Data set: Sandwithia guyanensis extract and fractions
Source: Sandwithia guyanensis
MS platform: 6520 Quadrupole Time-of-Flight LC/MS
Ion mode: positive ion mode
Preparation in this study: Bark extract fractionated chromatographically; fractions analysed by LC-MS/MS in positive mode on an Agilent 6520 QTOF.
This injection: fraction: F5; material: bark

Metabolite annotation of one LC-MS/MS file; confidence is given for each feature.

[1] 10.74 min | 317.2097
55.0542|100.0 C4H7+,69.0700|68.7 C5H9+,81.0690|70.9 C6H9+,95.0851|81.3 C7H11+,109.1003|77.5 C8H13+,119.0852|78.9 C9H11+,145.1021|76.9 C11H13+,159.0811|98.5 C11H11O+,159.1168|68.4 C12H15+,201.1276|85.1 C14H17O+
-> C20H29O3+; most likely C20H28O3 as [M+H]+. No structure assigned. (p = 0.84).
Candidates for C20H28O3 [M+H]+, with the chance of each: 39% hydroxyretinoate, CC(C=CC1=C(C)C(O)CCC1(C)C)=CC=CC(C)=CC(=O)O | 4% CC1=C2CC(C)(C)CCC(=O)C(C)CC3=CC(C)CC3(O2)C1=O | 4% 3,3,4,4-tetrakis(2-methylprop-1-enyl)oxolane-2,5-dione, CC(C)=CC1(C=C(C)C)C(=O)OC(=O)C1(C=C(C)C)C=C(C)C | 53% not listed

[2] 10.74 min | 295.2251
55.0544|69.0 C4H7+,67.0547|64.5 C5H7+,69.0703|48.6 C5H9+,79.0539|93.2 C6H7+,81.0701|55.7 C6H9+,83.0860|80.8 C6H11+,91.0536|55.6 C7H7+,93.0699|82.8 C7H9+,95.0854|100.0 C7H11+,107.0857|57.6 C8H11+
-> The ion is C18H31O3+. (p = 0.99)

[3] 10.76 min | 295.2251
55.0538|34.5 C4H7+,57.0702|25.9 C4H9+,67.0540|75.6 C5H7+,69.0697|40.5 C5H9+,79.0543|67.6 C6H7+,81.0704|65.4 C6H9+,83.0856|25.0 C6H11+,93.0702|100.0 C7H9+,95.0850|26.5 C7H11+,145.1012|26.0 C11H13+
-> C18H31O3+; most likely C18H30O3 as [M+H]+. No structure assigned. (p = 0.71)

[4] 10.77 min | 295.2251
55.0543|60.0 C4H7+,57.0701|55.7 C4H9+,67.0543|67.8 C5H7+,69.0704|67.7 C5H9+,79.0547|53.5 C6H7+,81.0702|100.0 C6H9+,93.0702|55.5 C7H9+,95.0852|50.1 C7H11+,111.0803|40.9 C7H11O+,121.1016|94.1
-> The ion is C18H31O3+. (p = 1.00)

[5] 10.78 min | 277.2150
67.0544|100.0 C5H7+,71.0487|24.8 C4H7O+,79.0549|70.9 C6H7+,81.0698|33.6 C6H9+,91.0532|22.6,93.0697|89.2 C7H9+,121.1008|35.4,135.1172|27.0 C10H15+,157.1023|28.0,175.0593|23.5
-> The ion is C18H29O2+. (p = 1.00)

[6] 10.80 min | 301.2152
55.0536|48.3 C4H7+,81.0692|79.0 C6H9+,93.0687|42.4,95.0484|55.3 C6H7O+,95.0852|100.0 C7H11+,105.0697|97.9 C8H9+,107.0848|44.0 C8H11+,121.1000|54.2,123.1146|47.6,147.1176|41.6 C11H15+
-> The ion is C20H29O2+. (p = 1.00)

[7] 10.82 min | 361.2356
93.0690|27.7 C7H9+,105.0711|29.7,119.0849|26.3 C9H11+,121.0645|39.3 C8H9O+,121.1016|42.9,131.0864|27.0 C10H11+,145.1024|24.4,149.0958|20.3 C10H13O+,161.0964|27.2 C11H13O+,163.1119|100.0 C11H15O+
-> The ion is C22H33O4+. (p = 1.00)

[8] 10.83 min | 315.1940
67.0551|84.2 C5H7+,83.0863|100.0 C6H11+,95.0858|83.9 C7H11+,105.0692|98.6 C8H9+,107.0853|88.2 C8H11+,121.0638|91.9,131.0870|81.6,173.0952|78.7 C12H13O+,175.1115|81.1 C12H15O+,199.1460|75.2
-> The ion is C20H27O3+. (p = 1.00)

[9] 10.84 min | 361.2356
57.0334|19.3 C3H5O+,69.0335|16.4 C4H5O+,81.0691|17.2 C6H9+,91.0531|16.7,93.0687|21.0,105.0692|20.1 C8H9+,135.1154|15.9,145.1007|16.1 C11H13+,163.1110|100.0 C11H15O+,187.1115|15.4 C13H15O+
-> The ion is C22H33O4+. (p = 1.00)

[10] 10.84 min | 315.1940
59.0481|31.3,69.0699|100.0 C5H9+,71.0491|31.3 C4H7O+,95.0854|35.2 C7H11+,107.0845|28.6,117.0692|33.7 C9H9+,119.0849|37.9 C9H11+,171.1146|26.9,175.1100|28.0,197.0959|28.2 C14H13O+
-> The ion is C20H27O3+. (p = 0.99).
Candidates for C20H26O3 [M+H]+, with the chance of each: 24% 4-Oxoretinoic acid, CC(C=CC1=C(C)C(=O)CCC1(C)C)=CC=CC(C)=CC(=O)O | 76% not listed

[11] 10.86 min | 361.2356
57.0335|28.8 C3H5O+,69.0701|21.8 C5H9+,81.0701|28.6 C6H9+,93.0699|20.1 C7H9+,95.0856|30.2 C7H11+,105.0708|47.0 C8H9+,145.1021|29.7 C11H13+,157.0996|24.4,161.0963|25.4 C11H13O+,163.1113|100.0 C11H15O+
-> The ion is C22H33O4+. (p = 1.00)

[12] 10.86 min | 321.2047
85.0278|40.1 C4H5O2+,93.0696|49.1 C7H9+,99.0449|51.8 C5H7O2+,105.0701|47.8 C8H9+,109.0642|58.9 C7H9O+,109.1016|100.0 C8H13+,121.1004|59.6,137.0952|61.8 C9H13O+,147.1156|42.6,180.1158|40.7
-> The ion is C19H29O4+. (p = 0.99)

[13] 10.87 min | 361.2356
67.0538|21.9 C5H7+,69.0696|31.0 C5H9+,93.0704|28.9 C7H9+,95.0852|26.6 C7H11+,105.0704|33.5 C8H9+,107.0853|69.6 C8H11+,135.1177|31.2 C10H15+,145.1004|24.9 C11H13+,161.0961|22.4 C11H13O+,163.1111|100.0 C11H15O+
-> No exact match. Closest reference: 7-ethenyl-1,4a,7-trimethyl-6-oxo-2,3,4,8,8a,9,10,10a-octahydrophenanthrene-1-carboxylic acid, C=CC1(C)CC2CCC3C(C)(C(=O)O)CCCC3(C)C2=CC1=O ([M+H]+ 317.2111), shifted by +44.0262 (+C2H4O). Ion C22H33O4+, neutral C22H32O4. The scaffold is a hypothesis.

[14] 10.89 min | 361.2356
57.0337|18.6 C3H5O+,69.0340|27.8 C4H5O+,93.0697|26.5 C7H9+,105.0714|23.0,111.0809|20.6 C7H11O+,121.1004|22.0,145.1027|19.3,149.0965|17.4 C10H13O+,163.1122|100.0 C11H15O+,297.1873|17.6
-> The ion is C22H33O4+. (p = 0.99)

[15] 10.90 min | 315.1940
67.0556|46.9,79.0560|43.8,93.0706|100.0 C7H9+,119.0866|49.6 C9H11+,121.0647|50.5 C8H9O+,135.1174|51.7 C10H15+,142.0776|53.4 C11H10+•,143.0851|68.7 C11H11+,157.1010|55.9 C12H13+,203.1056|52.1
-> The ion is C20H27O3+. (p = 0.98)

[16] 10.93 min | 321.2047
79.0537|42.5 C6H7+,81.0704|46.8 C6H9+,85.0283|43.5 C4H5O2+,93.0706|100.0 C7H9+,95.0854|38.3 C7H11+,107.0854|38.3 C8H11+,109.1010|37.3 C8H13+,119.0859|54.8 C9H11+,121.1005|44.0,137.0963|39.2 C9H13O+
-> C19H29O4+; most likely C19H28O4 as [M+H]+. No structure assigned. (p = 0.82)

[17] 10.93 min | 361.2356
57.0336|16.8 C3H5O+,69.0348|21.4,93.0704|32.2 C7H9+,105.0702|13.8 C8H9+,107.0860|26.3 C8H11+,121.1020|20.9,135.1171|18.0 C10H15+,137.0959|12.6 C9H13O+,145.1005|26.0 C11H13+,163.1121|100.0 C11H15O+
-> The ion is C22H33O4+. (p = 0.99)

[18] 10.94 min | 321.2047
71.0490|55.8 C4H7O+,81.0699|87.9 C6H9+,85.0290|70.8 C4H5O2+,85.0640|46.9 C5H9O+,93.0703|53.0 C7H9+,107.0862|100.0 C8H11+,109.1011|67.8 C8H13+,119.0860|45.7 C9H11+,121.0999|52.8,147.1171|56.2 C11H15+
-> C19H29O4+; most likely C19H28O4 as [M+H]+. No structure assigned. (p = 0.92)

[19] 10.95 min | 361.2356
69.0337|14.1 C4H5O+,93.0694|15.7 C7H9+,105.0706|20.8 C8H9+,107.0845|40.1,111.0811|16.8 C7H11O+,135.1164|29.6 C10H15+,145.1007|27.1 C11H13+,163.1113|100.0 C11H15O+,173.0975|17.8,185.1323|17.6 C14H17+
-> The ion is C22H33O4+. (p = 0.98)

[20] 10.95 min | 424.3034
55.0542|7.9 C4H7+,85.0647|8.4 C5H9O+,119.0860|17.0 C9H11+,121.1003|14.8,163.1124|100.0 C11H15O+,245.1191|8.1,257.1524|7.8,268.1466|8.2,279.1792|10.8,297.1848|31.5
-> The ion is C24H42NO5+. (p = 0.98)

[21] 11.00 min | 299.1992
55.0541|32.3 C4H7+,79.0529|29.6,110.0724|31.5,119.0852|46.9 C9H11+,142.0779|28.6 C11H10+•,159.0793|26.4,161.0936|44.7,173.0955|100.0 C12H13O+,173.1299|38.5,197.1321|31.1 C15H17+
-> The ion is C20H27O2+. (p = 0.96)

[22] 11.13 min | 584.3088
107.0498|6.7 C7H7O+,120.0782|7.7,132.0794|7.6,134.0962|75.3 C9H12N+,180.1023|16.8 C10H14NO2+,258.1494|100.0 C16H20NO2+,276.1602|14.8 C16H22NO3+
-> The ion is C35H42N3O5+. Class: Peptidomimetics. (p = 0.97)

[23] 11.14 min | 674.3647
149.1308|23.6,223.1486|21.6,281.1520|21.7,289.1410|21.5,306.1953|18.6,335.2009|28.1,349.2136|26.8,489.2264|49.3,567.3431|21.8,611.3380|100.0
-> Unassigned.

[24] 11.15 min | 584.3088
91.0535|5.5 C7H7+,132.0795|4.4,134.0966|88.9 C9H12N+,180.1019|31.1 C10H14NO2+,229.1081|8.9 C11H17O5+,258.1499|100.0 C16H20NO2+,276.1595|21.9 C16H22NO3+
-> The ion is C35H42N3O5+. Class: Peptidomimetics. (p = 0.97)

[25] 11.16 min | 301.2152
55.0539|41.4 C4H7+,57.0697|100.0 C4H9+,69.0326|36.2 C4H5O+,71.0863|40.1 C5H11+,79.0531|28.1,81.0698|68.9 C6H9+,95.0858|42.6 C7H11+,149.0623|31.2,175.1091|29.1,185.1308|31.9
-> The ion is C20H29O2+. (p = 0.97)

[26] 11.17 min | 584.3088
134.0973|100.0 C9H12N+,180.1024|20.1 C10H14NO2+,229.1109|7.2,258.1500|89.1 C16H20NO2+,259.1537|7.5,276.1594|28.7 C16H22NO3+,327.1676|4.1
-> C35H42N3O5+; most likely C35H41N3O5 as [M+H]+. No structure assigned. Class: Peptidomimetics. (p = 0.96).
Candidates for C35H41N3O5 [M+H]+, with the chance of each: 14% CC(C)CC1OC(=O)C(Cc2ccccc2)N(C)C(=O)C(Cc2ccccc2)NC(=O)C(Cc2ccccc2)N(C)C1=O (in silico) | 86% not listed

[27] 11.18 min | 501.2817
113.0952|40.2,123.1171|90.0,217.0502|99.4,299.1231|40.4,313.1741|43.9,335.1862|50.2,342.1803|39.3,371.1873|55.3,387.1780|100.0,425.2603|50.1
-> Unknown.

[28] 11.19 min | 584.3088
134.0962|69.9 C9H12N+,180.1023|10.8 C10H14NO2+,258.1487|100.0 C16H20NO2+,276.1587|27.1 C16H22NO3+
-> C35H42N3O5+; most likely C35H41N3O5 as [M+H]+. No structure assigned. Class: Peptidomimetics. (p = 0.96).
Candidates for C35H41N3O5 [M+H]+, with the chance of each: 14% CC(C)CC1OC(=O)C(Cc2ccccc2)N(C)C(=O)C(Cc2ccccc2)NC(=O)C(Cc2ccccc2)N(C)C1=O (in silico) | 86% not listed

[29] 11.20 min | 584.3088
120.0799|7.7 C8H10N+,134.0967|95.3 C9H12N+,180.1029|17.5 C10H14NO2+,248.1652|4.8 C15H22NO2+,258.1497|100.0 C16H20NO2+,259.1509|5.2,276.1597|24.6 C16H22NO3+
-> The ion is C35H42N3O5+. Class: Peptidomimetics. (p = 0.97)

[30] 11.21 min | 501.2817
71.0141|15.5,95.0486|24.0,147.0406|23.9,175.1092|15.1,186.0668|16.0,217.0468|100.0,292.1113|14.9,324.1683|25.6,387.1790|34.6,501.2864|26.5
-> Unassigned.
